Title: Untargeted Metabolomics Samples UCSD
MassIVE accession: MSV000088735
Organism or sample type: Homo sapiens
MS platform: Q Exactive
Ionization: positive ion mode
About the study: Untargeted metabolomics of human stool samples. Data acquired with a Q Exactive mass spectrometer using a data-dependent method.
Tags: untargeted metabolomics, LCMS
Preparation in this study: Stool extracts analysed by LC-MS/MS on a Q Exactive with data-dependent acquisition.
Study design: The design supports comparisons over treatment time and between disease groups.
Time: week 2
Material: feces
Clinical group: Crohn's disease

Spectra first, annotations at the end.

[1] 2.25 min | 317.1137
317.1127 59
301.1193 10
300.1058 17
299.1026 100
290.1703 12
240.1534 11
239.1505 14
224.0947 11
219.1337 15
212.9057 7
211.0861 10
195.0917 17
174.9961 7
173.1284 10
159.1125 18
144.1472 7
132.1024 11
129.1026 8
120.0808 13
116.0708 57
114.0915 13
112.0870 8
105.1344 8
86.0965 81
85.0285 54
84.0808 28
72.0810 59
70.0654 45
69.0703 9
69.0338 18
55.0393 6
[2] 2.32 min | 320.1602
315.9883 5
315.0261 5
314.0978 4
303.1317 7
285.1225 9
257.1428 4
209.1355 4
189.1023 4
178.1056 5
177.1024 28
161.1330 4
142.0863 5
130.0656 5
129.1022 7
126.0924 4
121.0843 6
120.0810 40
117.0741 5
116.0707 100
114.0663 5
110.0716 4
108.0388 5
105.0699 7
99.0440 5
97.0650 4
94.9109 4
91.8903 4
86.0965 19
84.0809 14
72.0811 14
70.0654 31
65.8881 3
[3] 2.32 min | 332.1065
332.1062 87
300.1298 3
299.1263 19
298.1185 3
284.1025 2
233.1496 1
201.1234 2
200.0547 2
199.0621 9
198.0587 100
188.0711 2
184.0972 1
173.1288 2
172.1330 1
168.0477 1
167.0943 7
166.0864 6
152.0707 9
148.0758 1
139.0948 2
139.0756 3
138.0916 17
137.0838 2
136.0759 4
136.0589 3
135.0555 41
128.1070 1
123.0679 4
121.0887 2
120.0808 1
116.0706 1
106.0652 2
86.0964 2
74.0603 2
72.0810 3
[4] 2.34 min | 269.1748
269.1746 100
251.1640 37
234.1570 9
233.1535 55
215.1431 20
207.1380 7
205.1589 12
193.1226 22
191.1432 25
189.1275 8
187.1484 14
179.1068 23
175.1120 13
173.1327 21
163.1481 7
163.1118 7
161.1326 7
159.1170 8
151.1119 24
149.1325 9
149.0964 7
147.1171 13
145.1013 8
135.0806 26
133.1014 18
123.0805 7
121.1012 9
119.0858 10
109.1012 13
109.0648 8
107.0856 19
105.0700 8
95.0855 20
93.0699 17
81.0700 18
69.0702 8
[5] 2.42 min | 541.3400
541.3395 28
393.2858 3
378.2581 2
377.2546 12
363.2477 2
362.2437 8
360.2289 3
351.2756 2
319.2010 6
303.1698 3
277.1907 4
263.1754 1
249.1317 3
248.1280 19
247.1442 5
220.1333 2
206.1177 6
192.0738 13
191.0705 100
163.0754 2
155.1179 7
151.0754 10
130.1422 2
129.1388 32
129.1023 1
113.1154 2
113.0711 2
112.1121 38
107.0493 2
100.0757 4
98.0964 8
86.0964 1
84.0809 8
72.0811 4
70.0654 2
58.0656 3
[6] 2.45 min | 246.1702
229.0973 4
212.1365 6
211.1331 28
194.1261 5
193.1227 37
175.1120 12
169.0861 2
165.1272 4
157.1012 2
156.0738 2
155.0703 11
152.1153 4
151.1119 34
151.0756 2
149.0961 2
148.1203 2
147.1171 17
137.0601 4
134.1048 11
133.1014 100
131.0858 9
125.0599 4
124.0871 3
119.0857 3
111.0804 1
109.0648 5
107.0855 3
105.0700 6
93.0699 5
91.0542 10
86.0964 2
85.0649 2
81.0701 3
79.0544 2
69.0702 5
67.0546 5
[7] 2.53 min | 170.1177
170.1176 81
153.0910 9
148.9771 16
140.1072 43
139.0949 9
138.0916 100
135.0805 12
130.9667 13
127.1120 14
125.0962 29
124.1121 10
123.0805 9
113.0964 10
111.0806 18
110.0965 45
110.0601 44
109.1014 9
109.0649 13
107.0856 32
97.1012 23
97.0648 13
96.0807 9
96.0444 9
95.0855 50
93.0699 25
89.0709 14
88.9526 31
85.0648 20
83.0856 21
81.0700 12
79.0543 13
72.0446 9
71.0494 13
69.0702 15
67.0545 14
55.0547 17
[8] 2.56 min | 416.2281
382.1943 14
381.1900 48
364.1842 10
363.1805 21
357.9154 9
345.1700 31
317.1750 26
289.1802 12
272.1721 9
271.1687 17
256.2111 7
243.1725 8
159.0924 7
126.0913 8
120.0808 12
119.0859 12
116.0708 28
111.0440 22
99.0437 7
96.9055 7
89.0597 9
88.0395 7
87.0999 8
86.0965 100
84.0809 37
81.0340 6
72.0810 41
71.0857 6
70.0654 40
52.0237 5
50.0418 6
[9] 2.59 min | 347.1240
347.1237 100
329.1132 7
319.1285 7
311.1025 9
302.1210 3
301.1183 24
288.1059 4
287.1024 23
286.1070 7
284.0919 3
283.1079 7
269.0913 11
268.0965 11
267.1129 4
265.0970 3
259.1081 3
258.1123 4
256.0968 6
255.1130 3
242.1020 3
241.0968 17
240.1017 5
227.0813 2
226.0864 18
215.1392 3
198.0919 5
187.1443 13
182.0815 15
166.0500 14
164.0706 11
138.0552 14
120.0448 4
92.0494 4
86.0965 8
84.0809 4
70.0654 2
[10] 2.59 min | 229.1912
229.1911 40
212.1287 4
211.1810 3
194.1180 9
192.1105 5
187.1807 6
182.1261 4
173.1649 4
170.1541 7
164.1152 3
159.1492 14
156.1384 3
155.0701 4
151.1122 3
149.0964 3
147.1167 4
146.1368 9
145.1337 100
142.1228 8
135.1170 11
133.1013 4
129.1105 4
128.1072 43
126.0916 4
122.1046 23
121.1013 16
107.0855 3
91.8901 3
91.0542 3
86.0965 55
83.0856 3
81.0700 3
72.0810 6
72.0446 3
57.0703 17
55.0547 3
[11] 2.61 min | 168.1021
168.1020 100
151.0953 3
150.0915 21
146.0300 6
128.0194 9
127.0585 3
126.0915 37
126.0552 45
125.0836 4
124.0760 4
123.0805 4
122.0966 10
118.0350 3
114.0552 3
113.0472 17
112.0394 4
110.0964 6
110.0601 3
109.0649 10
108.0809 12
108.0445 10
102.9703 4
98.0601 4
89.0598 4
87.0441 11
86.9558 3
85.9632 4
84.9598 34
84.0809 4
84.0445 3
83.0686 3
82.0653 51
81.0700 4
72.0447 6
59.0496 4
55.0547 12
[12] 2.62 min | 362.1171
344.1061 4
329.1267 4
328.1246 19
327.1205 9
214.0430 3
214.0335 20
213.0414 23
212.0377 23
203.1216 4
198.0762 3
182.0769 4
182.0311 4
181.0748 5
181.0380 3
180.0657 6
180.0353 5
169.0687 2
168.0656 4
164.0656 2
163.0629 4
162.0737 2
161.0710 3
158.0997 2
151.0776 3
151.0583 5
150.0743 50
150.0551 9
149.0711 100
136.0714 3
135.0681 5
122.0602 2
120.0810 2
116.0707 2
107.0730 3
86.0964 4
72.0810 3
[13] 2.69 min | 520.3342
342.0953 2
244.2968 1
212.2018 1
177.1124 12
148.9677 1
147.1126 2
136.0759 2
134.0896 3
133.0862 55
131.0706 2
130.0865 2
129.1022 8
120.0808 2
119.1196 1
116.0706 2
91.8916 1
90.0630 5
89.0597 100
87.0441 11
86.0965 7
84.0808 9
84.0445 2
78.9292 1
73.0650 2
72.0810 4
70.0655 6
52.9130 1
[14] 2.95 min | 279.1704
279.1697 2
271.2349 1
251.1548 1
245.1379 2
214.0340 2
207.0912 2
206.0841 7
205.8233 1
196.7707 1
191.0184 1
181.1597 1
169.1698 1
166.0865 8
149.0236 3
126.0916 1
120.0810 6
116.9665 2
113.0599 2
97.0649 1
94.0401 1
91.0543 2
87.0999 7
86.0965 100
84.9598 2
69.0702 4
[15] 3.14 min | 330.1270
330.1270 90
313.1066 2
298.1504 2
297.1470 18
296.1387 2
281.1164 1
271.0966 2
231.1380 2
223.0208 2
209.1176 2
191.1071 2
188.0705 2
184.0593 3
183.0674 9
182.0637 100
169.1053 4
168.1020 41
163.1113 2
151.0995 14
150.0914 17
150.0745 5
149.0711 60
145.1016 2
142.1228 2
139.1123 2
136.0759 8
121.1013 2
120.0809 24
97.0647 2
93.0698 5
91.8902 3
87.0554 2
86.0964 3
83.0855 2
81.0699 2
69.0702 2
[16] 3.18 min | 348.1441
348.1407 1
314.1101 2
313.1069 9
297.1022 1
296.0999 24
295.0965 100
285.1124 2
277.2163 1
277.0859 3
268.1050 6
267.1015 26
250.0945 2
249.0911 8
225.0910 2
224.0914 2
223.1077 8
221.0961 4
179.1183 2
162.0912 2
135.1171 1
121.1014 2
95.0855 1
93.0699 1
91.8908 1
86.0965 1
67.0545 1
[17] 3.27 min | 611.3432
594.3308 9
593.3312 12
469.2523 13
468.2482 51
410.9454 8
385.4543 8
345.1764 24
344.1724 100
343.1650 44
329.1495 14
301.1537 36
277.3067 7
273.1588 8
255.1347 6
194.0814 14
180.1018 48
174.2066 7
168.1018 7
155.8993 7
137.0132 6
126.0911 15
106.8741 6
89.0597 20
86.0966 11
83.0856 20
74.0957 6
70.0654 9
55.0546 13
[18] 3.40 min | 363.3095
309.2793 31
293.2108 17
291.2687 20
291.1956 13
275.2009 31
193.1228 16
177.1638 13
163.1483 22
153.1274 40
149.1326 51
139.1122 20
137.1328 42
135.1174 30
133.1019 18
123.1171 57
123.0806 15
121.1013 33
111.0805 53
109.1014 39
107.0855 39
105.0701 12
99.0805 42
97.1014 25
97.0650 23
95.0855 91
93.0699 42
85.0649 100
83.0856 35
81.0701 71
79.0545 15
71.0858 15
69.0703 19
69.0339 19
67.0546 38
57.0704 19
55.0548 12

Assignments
1 (317.1137): Best formula C16H16N2O5 as [M+H]+; not identified further.
Annotated peaks: 69.0338 C4H5O+ | 69.0703 C5H9+ | 70.0654 C4H8N+ | 72.0810 C4H10N+ | 84.0808 C5H10N+ | 85.0285 C4H5O2+ | 114.0915 C6H12NO+ | 116.0708 C5H10NO2+ | 120.0808 C8H10N+ loss of C8H7NO5 | 195.0917 C13H11N2+ loss of C3H6O5 | 211.0861 C13H11N2O+ loss of C3H6O4 | 224.0947 C14H12N2O+• | 299.1026 C16H15N2O4+ loss of H2O | 317.1127 C16H17N2O5+ precursor
2 (320.1602): Composition C16H22N3O4+; not identified further.
Annotated peaks: 70.0654 C4H8N+ | 72.0811 C4H10N+ | 84.0809 C5H10N+ | 86.0965 C5H12N+ | 97.0650 C6H9O+ | 99.0440 C5H7O2+ | 105.0699 C8H9+ | 110.0716 C5H8N3+ | 114.0663 C4H8N3O+ | 116.0707 C5H10NO2+ | 120.0810 C8H10N+ | 129.1022 C6H13N2O+ loss of C10H9NO3 | 130.0656 C9H8N+ loss of C7H14N2O4 | 142.0863 C7H12NO2+ loss of C9H10N2O2 | 177.1024 C10H13N2O+ loss of C6H9NO3 | 189.1023 C11H13N2O+ loss of C5H9NO3
3 (332.1065): Ion C16H18N3O3S+, likely [M+H]+ of C16H17N3O3S; structure open. Likely class: Benzimidazoles.
Structure candidates for C16H17N3O3S [M+H]+, most likely first: COc1c(CO)cnc(CSc2nc3ccc(O)cc3[nH]2)c1C (in silico) (0.15) | COc1c(C)cnc(CSc2nc3ccc(O)cc3[nH]2)c1OC (0.08) | not listed (0.77)
Annotated peaks: 135.0555 C7H7N2O+ loss of C9H11NO2S | 138.0916 C8H12NO+ loss of C8H6N2O2S | 152.0707 C8H10NO2+ loss of C8H8N2OS | 166.0864 C9H12NO2+ loss of C7H6N2OS | 198.0587 C9H12NO2S+ loss of C7H6N2O | 299.1263 C16H17N3O3+• | 332.1062 C16H18N3O3S+ precursor
4 (269.1748): Ion C15H25O4+, likely [M+H]+ of C15H24O4; structure open.
Structure candidates for C15H24O4 [M+H]+, most likely first: Deoxydihydro-artemisinin, CC1CCC2C(C)C(O)OC3OC4(C)CCC1C32O4 (0.10) | CC1CCC2C(C)COC3OC4(C)CCC1C32OO4 (0.03) | not listed (0.87)
Annotated peaks: 69.0702 C5H9+ | 81.0700 C6H9+ loss of C9H16O4 | 93.0699 C7H9+ loss of C8H16O4 | 95.0855 C7H11+ loss of C8H14O4 | 105.0700 C8H9+ loss of C7H16O4 | 107.0856 C8H11+ loss of C7H14O4 | 109.0648 C7H9O+ loss of C8H16O3 | 109.1012 C8H13+ loss of C7H12O4 | 119.0858 C9H11+ loss of C6H14O4 | 121.1012 C9H13+ loss of C6H12O4 | 123.0805 C8H11O+ loss of C7H14O3 | 133.1014 C10H13+ loss of C5H12O4 | 135.0806 C9H11O+ loss of C6H14O3 | 145.1013 C11H13+ loss of C4H12O4 | 147.1171 C11H15+ loss of C4H10O4 | 149.0964 C10H13O+ loss of C5H12O3 | 149.1325 C11H17+ loss of C4H8O4 | 151.1119 C10H15O+ loss of C5H10O3 | 159.1170 C12H15+ loss of C3H10O4 | 161.1326 C12H17+ loss of C3H8O4 | 163.1118 C11H15O+ loss of C4H10O3 | 163.1481 C12H19+ loss of C3H6O4 | 173.1327 C13H17+ loss of C2H8O4 | 175.1120 C12H15O+ loss of C3H10O3 | 179.1068 C11H15O2+ loss of C4H10O2 | 187.1484 C14H19+ loss of CH6O4 | 189.1275 C13H17O+ loss of C2H8O3 | 191.1432 C13H19O+ loss of C2H6O3 | 193.1226 C12H17O2+ loss of C3H8O2 | 205.1589 C14H21O+ loss of CH2O2 + H2O | 207.1380 C13H19O2+ loss of C2H6O2 | 215.1431 C15H19O+ loss of 3 H2O | 233.1535 C15H21O2+ loss of 2 H2O | 251.1640 C15H23O3+ loss of H2O | 269.1746 C15H25O4+ precursor
5 (541.3400): Ion C30H45N4O5+, likely [M+H]+ of C30H44N4O5; structure open.
Annotated peaks: 84.0809 C5H10N+ | 98.0964 C6H12N+ | 112.1121 C7H14N+ | 129.1388 C7H17N2+ | 151.0754 C9H11O2+ | 155.1179 C8H15N2O+ | 191.0705 C11H11O3+ | 206.1177 C12H16NO2+ | 247.1442 C14H19N2O2+ | 248.1280 C14H18NO3+ | 319.2010 C18H27N2O3+ | 362.2437 C20H32N3O3+ loss of C10H13NO2 | 377.2546 C20H33N4O3+ loss of C10H12O2 | 541.3395 C30H45N4O5+ precursor
6 (246.1702): Ion C12H24NO4+, likely [M+NH4]+ of C12H20O4; structure open.
Structure candidates for C12H20O4 [M+NH4]+, most likely first: 11-hydroxy-9,10-dihydrojasmonic acid, CC(O)CCCC1C(=O)CCC1CC(=O)O (0.19) | 12-hydroxy-9,10-dihydrojasmonic acid, O=C(O)CC1CCC(=O)C1CCCCCO (0.03) | not listed (0.78)
Annotated peaks: 67.0546 C5H7+ loss of C7H17NO4 | 69.0702 C5H9+ loss of C7H15NO4 | 91.0542 C7H7+ loss of C5H17NO4 | 93.0699 C7H9+ loss of C5H15NO4 | 105.0700 C8H9+ loss of C4H15NO4 | 109.0648 C7H9O+ loss of C5H15NO3 | 125.0599 C7H9O2+ loss of C5H15NO2 | 131.0858 C10H11+ loss of C2H13NO4 | 133.1014 C10H13+ loss of C2H11NO4 | 147.1171 C11H15+ loss of CH9NO4 | 151.1119 C10H15O+ loss of C2H9NO3 | 175.1120 C12H15O+ loss of H9NO3 | 193.1227 C12H17O2+ loss of 2 H2O + NH3 | 211.1331 C12H19O3+ loss of H2O + NH3
7 (170.1177): Composition C9H16NO2+; not identified further.
Annotated peaks: 55.0547 C4H7+ loss of C5H9NO2 | 67.0545 C5H7+ loss of C4H9NO2 | 69.0702 C5H9+ loss of C4H7NO2 | 71.0494 C4H7O+ loss of C5H9NO | 72.0446 C3H6NO+ loss of C6H10O | 79.0543 C6H7+ loss of C3H9NO2 | 81.0700 C6H9+ loss of C3H7NO2 | 83.0856 C6H11+ loss of C3H5NO2 | 85.0648 C5H9O+ loss of C4H7NO | 93.0699 C7H9+ loss of C2H7NO2 | 95.0855 C7H11+ loss of C2H5NO2 | 96.0444 C5H6NO+ loss of C4H10O | 96.0807 C6H10N+ loss of C3H6O2 | 97.0648 C6H9O+ loss of C3H7NO | 97.1012 C7H13+ loss of C2H3NO2 | 107.0856 C8H11+ loss of CH5NO2 | 109.0649 C7H9O+ loss of C2H7NO | 109.1014 C8H13+ loss of CH3NO2 | 110.0601 C6H8NO+ loss of C3H8O | 110.0965 C7H12N+ loss of C2H4O2 | 111.0806 C7H11O+ loss of C2H5NO | 113.0964 C7H13O+ loss of C2H3NO | 123.0805 C8H11O+ loss of CH5NO | 124.1121 C8H14N+ loss of CH2O2 | 125.0962 C8H13O+ loss of CH3NO | 127.1120 C8H15O+ loss of HNCO | 135.0805 C9H11O+ loss of H2O + NH3 | 138.0916 C8H12NO+ loss of CH4O | 140.1072 C8H14NO+ loss of CH2O | 153.0910 C9H13O2+ loss of NH3 | 170.1176 C9H16NO2+ precursor
8 (416.2281): Composition C20H34NO8+; not identified further.
Annotated peaks: 71.0857 C5H11+ | 81.0340 C5H5O+ | 89.0597 C4H9O2+ | 99.0437 C5H7O2+ | 111.0440 C6H7O2+ | 119.0859 C9H11+ | 271.1687 C18H23O2+ loss of C2H11NO6 | 289.1802 C18H25O3+ loss of C2H9NO5 | 317.1750 C19H25O4+ loss of CH9NO4 | 345.1700 C20H25O5+ loss of H9NO3 | 363.1805 C20H27O6+ loss of 2 H2O + NH3 | 381.1900 C20H29O7+ loss of H2O + NH3
9 (347.1240): Ion C17H19N2O6+, likely [M+H]+ of C17H18N2O6; structure open.
Annotated peaks: 70.0654 C4H8N+ | 84.0809 C5H10N+ | 86.0965 C5H12N+ | 92.0494 C6H6N+ | 120.0448 C7H6NO+ | 138.0552 C7H8NO2+ | 164.0706 C9H10NO2+ loss of C8H9NO4 | 166.0500 C8H8NO3+ loss of C9H11NO3 | 182.0815 C9H12NO3+ loss of C8H7NO3 | 198.0919 C13H12NO+ loss of C4H7NO5 | 226.0864 C14H12NO2+ loss of C3H7NO4 | 227.0813 C13H11N2O2+ loss of C4H8O4 | 240.1017 C15H14NO2+ loss of C2H5NO4 | 241.0968 C14H13N2O2+ loss of C3H6O4 | 255.1130 C15H15N2O2+ loss of C2H4O4 | 256.0968 C15H14NO3+ loss of C2H5NO3 | 258.1123 C15H16NO3+ loss of C2H3NO3 | 259.1081 C14H15N2O3+ loss of C3H4O3 | 265.0970 C16H13N2O2+ loss of CH6O4 | 267.1129 C16H15N2O2+ loss of CH4O4 | 268.0965 C16H14NO3+ loss of CH5NO3 | 269.0913 C15H13N2O3+ loss of C2H6O3 | 283.1079 C16H15N2O3+ loss of CH2O2 + H2O | 284.0919 C16H14NO4+ loss of CH5NO2 | 286.1070 C16H16NO4+ loss of CH3NO2 | 287.1024 C15H15N2O4+ loss of C2H4O2 | 301.1183 C16H17N2O4+ loss of CH2O2 | 311.1025 C17H15N2O4+ loss of 2 H2O | 319.1285 C16H19N2O5+ loss of CO | 329.1132 C17H17N2O5+ loss of H2O | 347.1237 C17H19N2O6+ precursor
10 (229.1912): Composition C12H25N2O2+; not identified further. Likely class: Carboximidic acids and derivatives.
Annotated peaks: 57.0703 C4H9+ loss of C8H16N2O2 | 72.0810 C4H10N+ loss of C8H15NO2 | 86.0965 C5H12N+ loss of C7H13NO2 | 121.1013 C9H13+ loss of C3H12N2O2 | 128.1072 C7H14NO+ loss of C5H11NO | 135.1170 C10H15+ loss of C2H10N2O2 | 142.1228 C8H16NO+ loss of C4H9NO | 145.1337 C7H17N2O+ loss of C5H8O | 159.1492 C8H19N2O+ loss of C4H6O | 170.1541 C10H20NO+ loss of C2H5NO | 187.1807 C10H23N2O+ loss of C2H2O | 229.1911 C12H25N2O2+ precursor
11 (168.1021): Composition C9H14NO2+; not identified further.
Annotated peaks: 55.0547 C4H7+ loss of C5H7NO2 | 59.0496 C3H7O+ loss of C6H7NO | 72.0447 C3H6NO+ loss of C6H8O | 81.0700 C6H9+ loss of C3H5NO2 | 82.0653 C5H8N+ loss of C4H6O2 | 84.0445 C4H6NO+ loss of C5H8O | 84.0809 C5H10N+ loss of C4H4O2 | 87.0441 C4H7O2+ loss of C5H7N | 98.0601 C5H8NO+ loss of C4H6O | 108.0445 C6H6NO+ loss of C3H8O | 108.0809 C7H10N+ loss of C2H4O2 | 109.0649 C7H9O+ loss of C2H5NO | 110.0601 C6H8NO+ loss of C3H6O | 110.0964 C7H12N+ loss of C2H2O2 | 112.0394 C5H6NO2+ loss of C4H8 | 114.0552 C5H8NO2+ loss of C4H6 | 122.0966 C8H12N+ loss of CH2O2 | 123.0805 C8H11O+ loss of CH3NO | 124.0760 C7H10NO+ loss of C2H4O | 126.0552 C6H8NO2+ loss of C3H6 | 126.0915 C7H12NO+ loss of C2H2O | 150.0915 C9H12NO+ loss of H2O | 168.1020 C9H14NO2+ precursor
12 (362.1171): Ion C17H20N3O4S+, likely [M+H]+ of C17H19N3O4S; structure open.
Structure candidates for C17H19N3O4S [M+H]+, most likely first: 5-hydroxyomeprazole, COc1ccc2nc([S+]([O-])Cc3ncc(CO)c(OC)c3C)[nH]c2c1 (0.09) | COc1ccc2nc(SCc3ncc(CO)c(OC)c3CO)[nH]c2c1 (in silico) (0.03) | not listed (0.88)
Annotated peaks: 149.0711 C8H9N2O+ | 150.0551 C8H8NO2+ | 151.0583 C9H11S+ | 168.0656 C8H10NO3+ loss of C9H10N2OS | 180.0657 C9H10NO3+ loss of C8H10N2OS | 212.0377 C9H10NO3S+ loss of C8H10N2O | 213.0414 C12H7NO3+•
13 (520.3342): Composition C22H50NO12+; not identified further.
Annotated peaks: 87.0441 C4H7O2+ | 89.0597 C4H9O2+ | 133.0862 C6H13O3+ | 177.1124 C8H17O4+
14 (279.1704): C15H22N2O3, seen as [M+H]+. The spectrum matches H-Leu-Phe-OH, CC(C)CC(N)C(=O)NC(Cc1ccccc1)C(=O)O (MSI level 2). No standard was run, so an isomer is possible. Belongs to Carboxylic acids and derivatives.
Annotated peaks: 69.0702 C5H9+ | 86.0965 C5H12N+ loss of C10H11NO3 | 120.0810 C8H10N+ loss of C7H13NO3 | 166.0865 C9H12NO2+ loss of C6H11NO | 279.1697 C15H23N2O3+ precursor
15 (330.1270): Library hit: Ufiprazole; C17H19N3O2S; [M+H]+; COc1ccc2nc(SCc3ncc(C)c(OC)c3C)[nH]c2c1. A positional isomer or stereoisomer could give the same spectrum. Compound class: Organoheterocyclic compounds > Benzimidazoles.
Annotated peaks: 120.0809 C8H10N+ | 136.0759 C8H10NO+ from *c1ncc(C)c(OC)c1C | 149.0711 C8H9N2O+ from *c1nc2ccc(OC)cc2[nH]1 | 150.0914 C9H12NO+ from *Cc1ncc(C)c(OC)c1C | 151.0995 C9H13NO+• | 168.1020 C9H14NO2+ loss of C8H6N2S | 182.0637 C9H12NOS+ from *SCc1ncc(C)c(OC)c1C | 297.1470 C17H19N3O2+• | 330.1270 C17H20N3O2S+ precursor
16 (348.1441): Ion C18H22NO6+, likely [M+NH4]+ of C18H18O6; structure open.
Structure candidates for C18H18O6 [M+NH4]+, most likely first: O=C(O)CCc1ccc(O)c(-c2cc(CCC(=O)O)ccc2O)c1 (0.21) | 2,2-bis(3-hydroxyphenyl)hexanedioic acid, O=C(O)CCCC(C(=O)O)(c1cccc(O)c1)c1cccc(O)c1 (0.05) | not listed (0.74)
Annotated peaks: 221.0961 C16H13O+ loss of C2H9NO5 | 249.0911 C17H13O2+ loss of CH9NO4 | 267.1015 C17H15O3+ loss of CH7NO3 | 295.0965 C18H15O4+ loss of 2 H2O + NH3 | 313.1069 C18H17O5+ loss of H2O + NH3 | 348.1407 C18H22NO6+ precursor
17 (611.3432): Ion C33H47N4O7+, likely [M+H]+ of C33H46N4O7; structure open. Likely class: Tetrapyrroles and derivatives.
Annotated peaks: 55.0546 C4H7+ | 70.0654 C4H8N+ | 74.0957 C4H12N+ | 83.0856 C6H11+ | 86.0966 C5H12N+ | 126.0911 C7H12NO+ | 168.1018 C9H14NO2+ | 180.1018 C10H14NO2+ | 194.0814 C10H12NO3+ | 255.1347 C12H19N2O4+ | 329.1495 C18H21N2O4+ | 343.1650 C19H23N2O4+ | 344.1724 C19H24N2O4+• | 468.2482 C26H34N3O5+ loss of C7H13NO2
18 (363.3095): Ion C20H43O5+, likely [M+H]+ of C20H42O5; structure open.
Annotated peaks: 55.0548 C4H7+ | 57.0704 C4H9+ | 67.0546 C5H7+ | 69.0339 C4H5O+ | 69.0703 C5H9+ | 71.0858 C5H11+ | 79.0545 C6H7+ | 81.0701 C6H9+ | 83.0856 C6H11+ | 85.0649 C5H9O+ | 93.0699 C7H9+ | 95.0855 C7H11+ | 97.0650 C6H9O+ | 97.1014 C7H13+ | 99.0805 C6H11O+ | 105.0701 C8H9+ | 107.0855 C8H11+ | 109.1014 C8H13+ | 111.0805 C7H11O+ | 121.1013 C9H13+ | 123.0806 C8H11O+ | 123.1171 C9H15+ | 133.1019 C10H13+ | 135.1174 C10H15+ | 137.1328 C10H17+ | 139.1122 C9H15O+ | 149.1326 C11H17+ | 153.1274 C10H17O+ | 163.1483 C12H19+ | 177.1638 C13H21+ loss of C7H22O5 | 291.2687 C20H35O+ loss of H8O4 | 309.2793 C20H37O2+ loss of 3 H2O
